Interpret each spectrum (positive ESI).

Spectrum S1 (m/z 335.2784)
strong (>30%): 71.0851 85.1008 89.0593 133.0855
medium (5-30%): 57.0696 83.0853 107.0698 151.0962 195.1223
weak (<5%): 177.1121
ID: Ion C18H39O5+, likely [M+H]+ of C18H38O5; structure open. Likely class: Organooxygen compounds. (p = 0.98). RT = 17.9 min.
Ranked candidates for C18H38O5 [M+H]+: 2-[2-[2-(2-decoxyethoxy)ethoxy]ethoxy]ethanol, CCCCCCCCCCOCCOCCOCCOCCO (0.54); something else (0.46)
Fragment ions: 195.1223: C8H19O5+; 151.0962: C6H15O4+; 107.0698: C4H11O3+; 85.1008: C6H13+; 83.0853: C6H11+; 71.0851: C5H11+; 57.0696: C4H9+

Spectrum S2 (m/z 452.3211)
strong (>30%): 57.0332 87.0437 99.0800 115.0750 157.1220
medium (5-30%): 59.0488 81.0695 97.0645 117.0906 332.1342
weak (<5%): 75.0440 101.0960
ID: Ion C22H46NO8+, likely [M+NH4]+ of C22H42O8; structure open. (p = 0.97). RT = 18.0 min.
Fragment ions: 157.1220: C9H17O2+; 117.0906: C6H13O2+; 115.0750: C6H11O2+; 101.0960: C6H13O+; 99.0800: C6H11O+; 97.0645: C6H9O+; 87.0437: C4H7O2+; 81.0695: C6H9+; 59.0488: C3H7O+; 57.0332: C3H5O+

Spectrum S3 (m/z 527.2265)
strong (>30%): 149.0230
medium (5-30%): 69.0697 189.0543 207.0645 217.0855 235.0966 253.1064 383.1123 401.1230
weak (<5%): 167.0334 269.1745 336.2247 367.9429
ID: Best ion formula, uncertain: C29H35O9+. (p = 0.64). RT = 18.1 min.
Fragment ions: 401.1230: C21H21O8+; 383.1123: C21H19O7+; 253.1064: C13H17O5+; 235.0966: C13H15O4+; 217.0855: C13H13O3+; 207.0645: C11H11O4+; 189.0543: C11H9O3+; 149.0230: C8H5O3+; 69.0697: C5H9+

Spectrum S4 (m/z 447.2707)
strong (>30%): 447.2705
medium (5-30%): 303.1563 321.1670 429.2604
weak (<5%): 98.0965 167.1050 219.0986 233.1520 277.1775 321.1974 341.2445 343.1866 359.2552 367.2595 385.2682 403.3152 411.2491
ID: Ion C24H40NaO6+, likely [M+Na]+ of C24H40O6; structure open. (p = 0.98). RT = 18.1 min.
Fragment ions: 447.2705: C24H40NaO6+ (precursor); 429.2604: C24H38NaO5+; 359.2552: C21H36NaO3+; 343.1866: C19H28NaO4+; 341.2445: C21H34NaO2+; 321.1670: C16H26NaO5+; 303.1563: C16H24NaO4+; 277.1775: C15H26NaO3+; 233.1520: C15H21O2+

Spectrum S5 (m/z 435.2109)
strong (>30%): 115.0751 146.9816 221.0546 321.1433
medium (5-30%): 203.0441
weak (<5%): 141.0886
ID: Ion C18H37NaO8P+, likely [M+Na]+ of C18H37O8P; structure open. Likely class: Organic phosphoric acids and derivatives. (p = 0.98). RT = 18.2 min.
Ranked candidates for C18H37O8P [M+Na]+: bis(2-butoxyethyl) 2-(4-oxobutoxy)ethyl phosphate, CCCCOCCOP(=O)(OCCOCCCC)OCCOCCCC=O (0.11); CCCCOCCOP(=O)(OCCOCCCC)OCCOC(=O)CCC (in silico) (0.08); CCCCOCCOP(=O)(OCCOCCCC)OCCOC(=O)C(C)C (in silico) (0.03); something else (0.78)
Fragment ions: 321.1433: C12H27NaO6P+; 221.0546: C6H15NaO5P+; 203.0441: C6H13NaO4P+; 146.9816: C2H5NaO4P+; 115.0751: C6H11O2+

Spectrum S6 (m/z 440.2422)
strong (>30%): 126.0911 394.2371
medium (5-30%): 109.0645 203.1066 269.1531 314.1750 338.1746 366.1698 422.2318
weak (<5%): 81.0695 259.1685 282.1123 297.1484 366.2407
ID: Composition C26H34NO5+; not identified further. (p = 0.99). RT = 18.2 min.
Fragment ions: 422.2318: C26H32NO4+; 394.2371: C25H32NO3+; 366.2407: C24H32NO2+; 366.1698: C22H24NO4+; 338.1746: C21H24NO3+; 314.1750: C19H24NO3+; 297.1484: C19H21O3+; 282.1123: C17H16NO3+; 269.1531: C18H21O2+; 203.1066: C13H15O2+; 126.0911: C7H12NO+; 109.0645: C7H9O+

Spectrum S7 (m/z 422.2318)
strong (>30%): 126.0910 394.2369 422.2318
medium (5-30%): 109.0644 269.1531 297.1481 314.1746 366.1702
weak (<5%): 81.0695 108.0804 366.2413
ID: Best ion formula, uncertain: C26H32NO4+. (p = 0.83) Possibly an in-source product of S6. RT = 18.2 min.
Fragment ions: 422.2318: C26H32NO4+ (precursor); 394.2369: C25H32NO3+; 314.1746: C19H24NO3+; 297.1481: C19H21O3+; 269.1531: C18H21O2+; 126.0910: C7H12NO+; 109.0644: C7H9O+

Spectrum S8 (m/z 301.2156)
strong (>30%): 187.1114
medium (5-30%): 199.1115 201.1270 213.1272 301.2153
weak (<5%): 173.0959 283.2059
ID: Composition C20H29O2+; not identified further. (p = 1.00). RT = 18.2 min.
Fragment ions: 301.2153: C20H29O2+ (precursor); 213.1272: C15H17O+; 201.1270: C14H17O+; 199.1115: C14H15O+; 187.1114: C13H15O+

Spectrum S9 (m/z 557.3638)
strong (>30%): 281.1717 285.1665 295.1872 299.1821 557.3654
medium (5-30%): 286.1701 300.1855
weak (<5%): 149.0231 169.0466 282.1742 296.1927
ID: Ion C28H54NaO9+, likely [M+Na]+ of C28H54O9; structure open. (p = 0.92). RT = 18.5 min.
Fragment ions: 557.3654: C28H54NaO9+ (precursor); 299.1821: C14H28NaO5+; 295.1872: C15H28NaO4+; 285.1665: C13H26NaO5+; 281.1717: C14H26NaO4+; 169.0466: C6H10NaO4+

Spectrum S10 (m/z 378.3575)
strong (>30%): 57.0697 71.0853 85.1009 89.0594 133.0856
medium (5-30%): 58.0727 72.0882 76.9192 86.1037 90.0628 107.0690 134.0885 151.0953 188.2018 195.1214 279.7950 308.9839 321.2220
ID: Ion C21H48NO4+, likely [M+NH4]+ of C21H44O4; structure open. (p = 0.90). RT = 19.7 min.
Ranked candidates for C21H44O4 [M+NH4]+: 2-[2-(2-pentadecoxyethoxy)ethoxy]ethanol, CCCCCCCCCCCCCCCOCCOCCOCCO (0.51); something else (0.49)
Fragment ions: 151.0953: C6H15O4+; 107.0690: C4H11O3+; 85.1009: C6H13+; 71.0853: C5H11+; 57.0697: C4H9+

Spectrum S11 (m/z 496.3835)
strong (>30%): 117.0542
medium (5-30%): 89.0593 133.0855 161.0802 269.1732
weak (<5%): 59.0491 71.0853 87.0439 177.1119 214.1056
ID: Ion C25H54NO8+, likely [M+NH4]+ of C25H50O8; structure open. (p = 0.95). RT = 20.2 min.
Ranked candidates for C25H50O8 [M+NH4]+: CCCCCCCCCCCCOCCOCCOCCOCCOCCOCC(=O)OC (0.55); something else (0.45)
Fragment ions: 269.1732: C15H25O4+; 161.0802: C7H13O4+; 133.0855: C6H13O3+; 117.0542: C5H9O3+; 89.0593: C4H9O2+; 59.0491: C3H7O+

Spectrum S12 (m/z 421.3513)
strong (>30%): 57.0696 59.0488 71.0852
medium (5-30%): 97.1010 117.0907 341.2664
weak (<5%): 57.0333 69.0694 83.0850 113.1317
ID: Ion C23H49O6+, likely [M+H]+ of C23H48O6; structure open. (p = 0.97). RT = 20.3 min.
Ranked candidates for C23H48O6 [M+H]+: CCCCCCCCOCC(C)OCC(C)OCC(C)OCC(C)OCC(C)O (in silico) (0.08); CCCCCCCCOC(C)COC(C)COC(C)COC(C)COC(C)CO (0.06); CCCCC(CC)COCC(C)OCC(C)OCC(C)OCC(C)OCC(C)O (in silico) (0.06); CCCCC(CC)COC(C)COC(C)COC(C)COC(C)COC(C)CO (0.03); something else (0.77)
Fragment ions: 117.0907: C6H13O2+; 97.1010: C7H13+; 71.0852: C5H11+; 69.0694: C5H9+; 59.0488: C3H7O+; 57.0696: C4H9+

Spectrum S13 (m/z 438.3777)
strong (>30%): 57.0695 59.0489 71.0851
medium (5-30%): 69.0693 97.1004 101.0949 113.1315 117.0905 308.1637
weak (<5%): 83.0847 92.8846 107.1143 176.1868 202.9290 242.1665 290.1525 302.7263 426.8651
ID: Ion C23H52NO6+, likely [M+NH4]+ of C23H48O6; structure open. (p = 0.95). RT = 20.3 min.
Fragment ions: 117.0905: C6H13O2+; 113.1315: C8H17+; 101.0949: C6H13O+; 97.1004: C7H13+; 71.0851: C5H11+; 69.0693: C5H9+; 59.0489: C3H7O+; 57.0695: C4H9+

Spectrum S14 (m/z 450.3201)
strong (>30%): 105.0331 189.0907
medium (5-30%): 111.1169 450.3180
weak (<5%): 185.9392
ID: Composition C26H44NO5+; not identified further. (p = 0.98). RT = 20.4 min.
Fragment ions: 450.3180: C26H44NO5+ (precursor); 189.0907: C12H13O2+; 111.1169: C8H15+; 105.0331: C7H5O+

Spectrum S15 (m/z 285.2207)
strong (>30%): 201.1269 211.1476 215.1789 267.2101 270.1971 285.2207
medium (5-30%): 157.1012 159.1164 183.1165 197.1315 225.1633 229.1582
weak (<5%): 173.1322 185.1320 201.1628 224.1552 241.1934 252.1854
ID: Composition C20H29O+; not identified further. (p = 1.00). RT = 20.6 min.
Fragment ions: 285.2207: C20H29O+ (precursor); 270.1971: C19H26O+•; 267.2101: C20H27+; 229.1582: C16H21O+; 225.1633: C17H21+; 215.1789: C16H23+; 211.1476: C16H19+; 201.1628: C15H21+; 201.1269: C14H17O+; 197.1315: C15H17+; 183.1165: C14H15+; 173.1322: C13H17+; 159.1164: C12H15+; 157.1012: C12H13+

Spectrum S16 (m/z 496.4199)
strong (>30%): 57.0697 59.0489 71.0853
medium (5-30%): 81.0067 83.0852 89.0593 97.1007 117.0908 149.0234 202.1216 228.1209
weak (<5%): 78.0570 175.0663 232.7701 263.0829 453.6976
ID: Ion C26H58NO7+, likely [M+NH4]+ of C26H54O7; structure open. (p = 0.93). RT = 20.7 min.
Ranked candidates for C26H54O7 [M+NH4]+: CCCCCCCCOCC(C)OCC(C)OCC(C)OCC(C)OCC(C)OCC(C)O (in silico) (0.14); CCCCC(CC)COCC(C)OCC(C)OCC(C)OCC(C)OCC(C)OCC(C)O (in silico) (0.06); CCCCCCCCOC(C)COC(C)COC(C)COC(C)COC(C)COC(C)CO (0.04); something else (0.76)
Fragment ions: 117.0908: C6H13O2+; 97.1007: C7H13+; 83.0852: C6H11+; 71.0853: C5H11+; 59.0489: C3H7O+; 57.0697: C4H9+

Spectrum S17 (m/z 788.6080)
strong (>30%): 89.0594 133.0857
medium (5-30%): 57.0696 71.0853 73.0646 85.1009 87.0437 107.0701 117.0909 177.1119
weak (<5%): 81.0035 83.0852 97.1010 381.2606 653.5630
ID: Ion C40H86NO13+, likely [M+NH4]+ of C40H82O13; structure open. (p = 0.96). RT = 21.5 min.
Ranked candidates for C40H82O13 [M+NH4]+: CCCCCCCCCCCCCCCCOCCOCCOCCOCCOCCOCCOCCOCCOCCOCCOCCOCCO (0.30); something else (0.70)
Fragment ions: 177.1119: C8H17O4+; 133.0857: C6H13O3+; 117.0909: C6H13O2+; 107.0701: C4H11O3+; 97.1010: C7H13+; 89.0594: C4H9O2+; 87.0437: C4H7O2+; 85.1009: C6H13+; 83.0852: C6H11+; 73.0646: C4H9O+; 71.0853: C5H11+; 57.0696: C4H9+

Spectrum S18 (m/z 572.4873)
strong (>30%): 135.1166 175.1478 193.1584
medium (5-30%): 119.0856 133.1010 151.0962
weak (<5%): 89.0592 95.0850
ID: Best ion formula, uncertain: C33H66NO6+. Another ion of the same compound would help confirm this. (p = 0.83). RT = 21.8 min.
Fragment ions: 193.1584: C13H21O+; 175.1478: C13H19+; 151.0962: C6H15O4+; 135.1166: C10H15+; 133.1010: C10H13+; 119.0856: C9H11+; 95.0850: C7H11+

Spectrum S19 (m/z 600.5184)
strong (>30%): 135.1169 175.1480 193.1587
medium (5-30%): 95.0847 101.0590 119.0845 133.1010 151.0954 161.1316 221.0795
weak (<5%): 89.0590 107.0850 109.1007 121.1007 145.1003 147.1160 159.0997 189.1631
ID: Level 4: C35H66O6 | [M+NH4]+. RT = 21.8 min.
Fragment ions: 193.1587: C13H21O+; 189.1631: C14H21+; 175.1480: C13H19+; 161.1316: C12H17+; 151.0954: C6H15O4+; 147.1160: C11H15+; 145.1003: C11H13+; 135.1169: C10H15+; 133.1010: C10H13+; 121.1007: C9H13+; 119.0845: C9H11+; 107.0850: C8H11+; 101.0590: C5H9O2+; 95.0847: C7H11+

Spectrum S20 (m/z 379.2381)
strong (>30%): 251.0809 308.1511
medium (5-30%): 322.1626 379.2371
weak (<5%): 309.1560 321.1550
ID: Ion C24H31N2O2+, likely [M+H]+ of C24H30N2O2; structure open. (p = 0.97). RT = 21.9 min.
Ranked candidates for C24H30N2O2 [M+H]+: 1,4-bis(pentylamino)anthracene-9,10-dione, CCCCCNc1ccc(NCCCCC)c2c1C(=O)c1ccccc1C2=O (0.51); 1,4-bis(3-methylbutylamino)anthracene-9,10-dione, CC(C)CCNc1ccc(NCCC(C)C)c2c1C(=O)c1ccccc1C2=O (0.10); something else (0.39)
Fragment ions: 379.2371: C24H31N2O2+ (precursor); 308.1511: C19H20N2O2+•; 251.0809: C15H11N2O2+

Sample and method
Source given for the study: environmental samples
MS platform: Q Exactive
Preparation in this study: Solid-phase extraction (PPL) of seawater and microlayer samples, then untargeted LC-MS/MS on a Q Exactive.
Setting: seaspray mesocosm
Material: filter
Extract: solid-phase extraction (PPL)
Data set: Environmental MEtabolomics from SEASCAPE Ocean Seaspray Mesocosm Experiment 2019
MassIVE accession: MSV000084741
